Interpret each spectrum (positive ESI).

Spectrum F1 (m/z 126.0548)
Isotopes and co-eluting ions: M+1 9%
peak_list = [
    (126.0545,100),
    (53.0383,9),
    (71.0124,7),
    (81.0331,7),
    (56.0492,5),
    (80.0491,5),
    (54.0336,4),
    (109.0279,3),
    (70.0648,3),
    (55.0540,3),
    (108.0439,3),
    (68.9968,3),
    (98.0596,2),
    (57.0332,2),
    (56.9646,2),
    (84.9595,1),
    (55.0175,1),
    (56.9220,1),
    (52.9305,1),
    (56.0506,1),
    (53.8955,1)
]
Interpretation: The ion is C6H8NO2+. Possibly formed in the source. (p = 1.00). Eluted at 6.0 min. CE 35.
Peak formulas, by exact mass: 53.0383 C4H5+ (loss of C2H3NO2); 54.0336 C3H4N+ (loss of C3H4O2); 55.0175 C3H3O+ (loss of C3H5NO); 55.0540 C4H7+ (loss of C2HNO2); 56.0492 C3H6N+ (loss of C3H2O2); 57.0332 C3H5O+ (loss of C3H3NO); 68.9968 C3HO2+ (loss of C3H7N); 70.0648 C4H8N+ (loss of C2O2); 71.0124 C3H3O2+ (loss of C3H5N); 80.0491 C5H6N+ (loss of CH2O2); 81.0331 C5H5O+ (loss of CH3NO); 98.0596 C5H8NO+ (loss of CO); 108.0439 C6H6NO+ (loss of H2O); 109.0279 C6H5O2+ (loss of NH3); 126.0545 C6H8NO2+ (precursor)

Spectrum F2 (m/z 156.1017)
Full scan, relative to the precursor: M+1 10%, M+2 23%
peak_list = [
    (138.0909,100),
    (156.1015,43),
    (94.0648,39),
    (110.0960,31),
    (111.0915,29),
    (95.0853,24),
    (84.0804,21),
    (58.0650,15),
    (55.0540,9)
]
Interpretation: Ion C8H14NO2+, likely [M+H]+ of C8H13NO2; structure open. (p = 0.87). Eluted at 6.0 min. CE 35.
Ranked candidates for C8H13NO2 [M+H]+: 0.05 8-hydroxy-7-methyl-2,5,6,7-tetrahydro-1H-pyrrolizin-3-one, CC1CCN2C(=O)CCC12O; 0.03 8-azabicyclo[3.2.1]octane-3-carboxylic acid, O=C(O)C1CC2CCC(C1)N2; 0.03 8a-hydroxy-1,2,5,6,7,8-hexahydroindolizin-3-one, O=C1CCC2(O)CCCCN12; 0.89 something else
Peak formulas, by exact mass: 55.0540 C4H7+ (loss of C4H7NO2); 58.0650 C3H8N+ (loss of C5H6O2); 84.0804 C5H10N+ (loss of C3H4O2); 94.0648 C6H8N+ (loss of C2H6O2); 95.0853 C7H11+ (loss of CH3NO2); 110.0960 C7H12N+ (loss of CH2O2); 138.0909 C8H12NO+ (loss of H2O); 156.1015 C8H14NO2+ (precursor)

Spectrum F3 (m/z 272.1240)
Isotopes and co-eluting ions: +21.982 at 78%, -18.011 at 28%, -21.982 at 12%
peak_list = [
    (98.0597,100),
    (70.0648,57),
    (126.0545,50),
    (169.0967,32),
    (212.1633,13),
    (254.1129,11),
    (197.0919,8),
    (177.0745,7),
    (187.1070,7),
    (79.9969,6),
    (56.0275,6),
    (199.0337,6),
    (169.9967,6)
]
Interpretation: Ion C11H18N3O5+, likely [M+H]+ of C11H17N3O5; structure open. (p = 0.95). Eluted at 6.0 min. CE 35.
Ranked candidates for C11H17N3O5 [M+H]+: 0.21 CC(NC(=O)C1CCCN1C=O)C(=O)NCC(=O)O (in silico); 0.79 something else
Peak formulas, by exact mass: 70.0648 C4H8N+; 98.0597 C5H8NO+ (loss of C6H10N2O4); 126.0545 C6H8NO2+ (loss of C5H10N2O3); 169.0967 C8H13N2O2+ (loss of C3H5NO3); 177.0745 C7H13O5+ (loss of C4H5N3); 187.1070 C8H15N2O3+ (loss of C3H3NO2); 197.0919 C9H13N2O3+ (loss of C2H5NO2); 199.0337 C7H7N2O5+ (loss of C4H11N); 254.1129 C11H16N3O4+ (loss of H2O)

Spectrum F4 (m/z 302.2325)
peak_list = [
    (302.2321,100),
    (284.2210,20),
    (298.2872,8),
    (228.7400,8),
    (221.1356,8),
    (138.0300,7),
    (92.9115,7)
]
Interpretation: No annotation. Eluted at 6.0 min. CE 35.

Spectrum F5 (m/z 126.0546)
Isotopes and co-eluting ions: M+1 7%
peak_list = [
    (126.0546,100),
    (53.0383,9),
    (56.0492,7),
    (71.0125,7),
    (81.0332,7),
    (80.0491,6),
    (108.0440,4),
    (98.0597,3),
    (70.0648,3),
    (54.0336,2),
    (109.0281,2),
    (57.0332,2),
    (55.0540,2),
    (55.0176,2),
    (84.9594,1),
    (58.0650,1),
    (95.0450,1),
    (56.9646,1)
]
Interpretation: The ion is C6H8NO2+. (p = 1.00). Eluted at 6.0 min. CE 35.
Peak formulas, by exact mass: 53.0383 C4H5+ (loss of C2H3NO2); 54.0336 C3H4N+ (loss of C3H4O2); 55.0176 C3H3O+ (loss of C3H5NO); 55.0540 C4H7+ (loss of C2HNO2); 56.0492 C3H6N+ (loss of C3H2O2); 57.0332 C3H5O+ (loss of C3H3NO); 70.0648 C4H8N+ (loss of C2O2); 71.0125 C3H3O2+ (loss of C3H5N); 80.0491 C5H6N+ (loss of CH2O2); 81.0332 C5H5O+ (loss of CH3NO); 98.0597 C5H8NO+ (loss of CO); 108.0440 C6H6NO+ (loss of H2O); 109.0281 C6H5O2+ (loss of NH3); 126.0546 C6H8NO2+ (precursor)

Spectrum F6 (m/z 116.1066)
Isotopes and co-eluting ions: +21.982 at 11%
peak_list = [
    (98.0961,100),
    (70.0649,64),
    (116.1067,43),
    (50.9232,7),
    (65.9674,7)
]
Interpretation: The ion is C6H14NO+. (p = 0.98). Eluted at 6.1 min. CE 35.
Peak formulas, by exact mass: 70.0649 C4H8N+ (loss of C2H6O); 98.0961 C6H12N+ (loss of H2O); 116.1067 C6H14NO+ (precursor)

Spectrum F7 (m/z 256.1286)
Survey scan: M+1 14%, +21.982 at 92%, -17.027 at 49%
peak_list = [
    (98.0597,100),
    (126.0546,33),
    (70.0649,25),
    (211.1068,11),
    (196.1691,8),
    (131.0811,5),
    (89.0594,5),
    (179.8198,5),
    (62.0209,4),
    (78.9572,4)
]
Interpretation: Ion C11H18N3O4+, likely [M+H]+ of C11H17N3O4; structure open. (p = 0.98). Eluted at 6.1 min. CE 35.
Ranked candidates for C11H17N3O4 [M+H]+: 0.05 NC(=O)C1COCCN1C(=O)CN1CCCC1=O (in silico); 0.05 NC(=O)C1CC(O)CN1C(=O)C1CCCN1C=O (in silico); 0.90 something else
Peak formulas, by exact mass: 70.0649 C4H8N+ (loss of C7H10N2O4); 89.0594 C4H9O2+ (loss of C7H9N3O2); 98.0597 C5H8NO+ (loss of C6H10N2O3); 126.0546 C6H8NO2+ (loss of C5H10N2O2); 131.0811 C5H11N2O2+ (loss of C6H7NO2); 211.1068 C10H15N2O3+ (loss of CH3NO)

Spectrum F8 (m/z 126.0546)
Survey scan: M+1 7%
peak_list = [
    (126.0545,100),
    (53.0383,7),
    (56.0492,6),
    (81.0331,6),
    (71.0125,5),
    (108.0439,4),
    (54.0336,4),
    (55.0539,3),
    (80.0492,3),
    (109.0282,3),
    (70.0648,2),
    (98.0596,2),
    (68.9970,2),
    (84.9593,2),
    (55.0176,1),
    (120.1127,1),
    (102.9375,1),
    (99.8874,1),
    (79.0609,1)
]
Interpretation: The ion is C6H8NO2+. Possibly formed in the source. (p = 1.00). Eluted at 6.1 min. CE 35.
Peak formulas, by exact mass: 53.0383 C4H5+ (loss of C2H3NO2); 54.0336 C3H4N+ (loss of C3H4O2); 55.0176 C3H3O+ (loss of C3H5NO); 55.0539 C4H7+ (loss of C2HNO2); 56.0492 C3H6N+ (loss of C3H2O2); 68.9970 C3HO2+ (loss of C3H7N); 70.0648 C4H8N+ (loss of C2O2); 71.0125 C3H3O2+ (loss of C3H5N); 80.0492 C5H6N+ (loss of CH2O2); 81.0331 C5H5O+ (loss of CH3NO); 98.0596 C5H8NO+ (loss of CO); 108.0439 C6H6NO+ (loss of H2O); 109.0282 C6H5O2+ (loss of NH3); 126.0545 C6H8NO2+ (precursor)

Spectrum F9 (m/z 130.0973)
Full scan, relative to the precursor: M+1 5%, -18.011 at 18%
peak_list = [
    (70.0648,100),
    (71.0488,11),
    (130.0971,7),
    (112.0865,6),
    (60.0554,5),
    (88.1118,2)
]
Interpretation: Ion C5H12N3O+, likely [M+H]+ of C5H11N3O; structure open. (p = 0.88). Eluted at 6.1 min. CE 35.
Ranked candidates for C5H11N3O [M+H]+: 0.30 4-guanidinobutanal, N=C(N)NCCCC=O; 0.15 2-hydroxypyrrolidine-1-carboximidamide, N=C(N)N1CCCC1O; 0.55 something else
Peak formulas, by exact mass: 70.0648 C4H8N+ (loss of CH4N2O); 71.0488 C4H7O+ (loss of CH5N3); 112.0865 C5H10N3+ (loss of H2O); 130.0971 C5H12N3O+ (precursor)

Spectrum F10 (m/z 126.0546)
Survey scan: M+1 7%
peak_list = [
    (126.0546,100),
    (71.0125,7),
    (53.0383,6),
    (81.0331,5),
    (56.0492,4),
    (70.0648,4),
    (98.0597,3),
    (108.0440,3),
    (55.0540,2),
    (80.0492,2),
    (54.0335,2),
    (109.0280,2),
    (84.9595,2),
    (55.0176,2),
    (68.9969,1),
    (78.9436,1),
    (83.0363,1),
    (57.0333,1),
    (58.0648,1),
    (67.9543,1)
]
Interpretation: The ion is C6H8NO2+. Possibly formed in the source. (p = 1.00). Eluted at 6.1 min. CE 35.
Peak formulas, by exact mass: 53.0383 C4H5+ (loss of C2H3NO2); 54.0335 C3H4N+ (loss of C3H4O2); 55.0176 C3H3O+ (loss of C3H5NO); 55.0540 C4H7+ (loss of C2HNO2); 56.0492 C3H6N+ (loss of C3H2O2); 57.0333 C3H5O+ (loss of C3H3NO); 68.9969 C3HO2+ (loss of C3H7N); 70.0648 C4H8N+ (loss of C2O2); 71.0125 C3H3O2+ (loss of C3H5N); 80.0492 C5H6N+ (loss of CH2O2); 81.0331 C5H5O+ (loss of CH3NO); 98.0597 C5H8NO+ (loss of CO); 108.0440 C6H6NO+ (loss of H2O); 109.0280 C6H5O2+ (loss of NH3); 126.0546 C6H8NO2+ (precursor)

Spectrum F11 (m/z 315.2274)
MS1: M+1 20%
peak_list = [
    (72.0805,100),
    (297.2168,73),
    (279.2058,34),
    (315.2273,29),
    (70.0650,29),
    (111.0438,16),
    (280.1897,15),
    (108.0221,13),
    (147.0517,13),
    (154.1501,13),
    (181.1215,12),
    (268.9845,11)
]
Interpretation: Ion C16H31N2O4+, likely [M+H]+ of C16H30N2O4; structure open. (p = 0.88). Eluted at 6.2 min. CE 35.
Ranked candidates for C16H30N2O4 [M+H]+: 0.12 NCCCCNC(=O)CCC(=O)CCCCCCCC(=O)O (in silico); 0.88 something else
Peak formulas, by exact mass: 70.0650 C4H8N+; 72.0805 C4H10N+; 111.0438 C6H7O2+; 181.1215 C11H17O2+ (loss of C5H14N2O2); 279.2058 C16H27N2O2+ (loss of 2 H2O); 280.1897 C16H26NO3+ (loss of H2O + NH3); 297.2168 C16H29N2O3+ (loss of H2O); 315.2273 C16H31N2O4+ (precursor)

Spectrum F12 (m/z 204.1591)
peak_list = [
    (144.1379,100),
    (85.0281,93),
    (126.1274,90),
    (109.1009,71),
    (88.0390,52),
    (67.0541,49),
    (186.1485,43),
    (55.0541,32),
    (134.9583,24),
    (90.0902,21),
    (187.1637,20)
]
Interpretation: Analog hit: 2-amino-3-hydroxynonanoic acid | CCCCCCC(O)C(N)C(=O)O | [M+H]+ | delta +14.0157 | +CH2. Likely C10H21NO3, observed as [M+H]+. The scaffold is a hypothesis. Eluted at 6.2 min. CE 35.
Peak formulas, by exact mass: 55.0541 C4H7+ (loss of C6H15NO3); 67.0541 C5H7+ (loss of C5H15NO3); 88.0390 C3H6NO2+ (loss of C7H16O); 109.1009 C8H13+ (loss of C2H9NO3); 126.1274 C8H16N+ (loss of C2H6O3); 144.1379 C8H18NO+ (loss of C2H4O2); 186.1485 C10H20NO2+ (loss of H2O)

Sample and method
Species: Homo sapiens
Acquired on: Obitrap ID-X Tribrid
Material: tibial bone
Time: 872 days post-mortem
Clinical group: deceased body donor
Method: HILIC, positive ESI, metabolomics
Decomposition stage: Skeletonised
Data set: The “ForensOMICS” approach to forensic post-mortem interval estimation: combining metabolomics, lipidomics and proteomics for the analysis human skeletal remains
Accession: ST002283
